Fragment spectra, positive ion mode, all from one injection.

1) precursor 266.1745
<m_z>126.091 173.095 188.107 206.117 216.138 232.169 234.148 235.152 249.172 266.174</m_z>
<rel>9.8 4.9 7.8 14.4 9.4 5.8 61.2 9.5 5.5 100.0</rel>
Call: The ion is C15H24NO3+. Observed at 322 s.
Peaks:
  m/z 266.174 precursor
  m/z 234.148 C14H20NO2+
  m/z 216.138 C14H18NO+
  m/z 206.117 C12H16NO2+
  m/z 188.107 C12H14NO+
  m/z 173.095 C12H13O+
  m/z 126.091 C7H12NO+

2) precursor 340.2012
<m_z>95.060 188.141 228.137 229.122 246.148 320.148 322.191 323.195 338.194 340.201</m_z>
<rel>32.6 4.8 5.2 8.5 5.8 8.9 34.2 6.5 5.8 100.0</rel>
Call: Likely formula C20H25N3O2 ([M+H]+, ion C20H26N3O2+). Observed at 334 s.
Peaks:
  m/z 322.191 C20H24N3O+
  m/z 246.148 C15H20NO2+
  m/z 229.122 C15H17O2+
  m/z 228.137 C15H18NO+
  m/z 95.060 C5H7N2+

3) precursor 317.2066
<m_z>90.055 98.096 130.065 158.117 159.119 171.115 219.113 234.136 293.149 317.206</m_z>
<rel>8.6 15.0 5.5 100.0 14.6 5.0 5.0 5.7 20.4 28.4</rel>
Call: Likely formula C15H28N2O5 ([M+H]+, ion C15H29N2O5+). Likely class: Carboxylic acids and derivatives. Observed at 304 s.
Peaks:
  m/z 317.206 precursor
  m/z 219.113 C12H15N2O2+
  m/z 158.117 C8H16NO2+
  m/z 130.065 C9H8N+
  m/z 98.096 C6H12N+
  m/z 90.055 C3H8NO2+

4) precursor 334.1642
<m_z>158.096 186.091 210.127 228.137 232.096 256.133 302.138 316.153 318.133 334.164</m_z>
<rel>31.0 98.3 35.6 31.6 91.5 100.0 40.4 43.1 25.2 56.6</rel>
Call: Likely formula C18H23NO5 ([M+H]+, ion C18H24NO5+). Observed at 334 s.
Peaks:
  m/z 334.164 precursor
  m/z 318.133 C17H20NO5+
  m/z 316.153 C18H22NO4+
  m/z 302.138 C17H20NO4+
  m/z 256.133 C16H18NO2+
  m/z 232.096 C13H14NO3+
  m/z 228.137 C15H18NO+
  m/z 210.127 C15H16N+
  m/z 186.091 C12H12NO+
  m/z 158.096 C11H12N+

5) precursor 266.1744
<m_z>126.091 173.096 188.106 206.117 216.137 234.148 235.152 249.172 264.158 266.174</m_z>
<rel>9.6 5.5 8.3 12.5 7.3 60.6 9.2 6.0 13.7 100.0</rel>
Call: Likely formula C15H23NO3 ([M+H]+, ion C15H24NO3+). Observed at 319 s.
Peaks:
  m/z 266.174 precursor
  m/z 234.148 C14H20NO2+
  m/z 216.137 C14H18NO+
  m/z 206.117 C12H16NO2+
  m/z 188.106 C12H14NO+
  m/z 173.096 C12H13O+
  m/z 126.091 C7H12NO+

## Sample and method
Organism: Dysidea (sponge)
Study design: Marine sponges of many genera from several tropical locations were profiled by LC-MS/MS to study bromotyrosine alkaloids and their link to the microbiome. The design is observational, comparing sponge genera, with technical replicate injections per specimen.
Material: frozen sponge tissue
Setting: Solomon Islands
Extract: dichloromethane-methanol (1:1)
Method: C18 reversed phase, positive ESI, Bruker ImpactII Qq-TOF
Title: Mass spec data for marine sponges of disparate phylogeny
Accession: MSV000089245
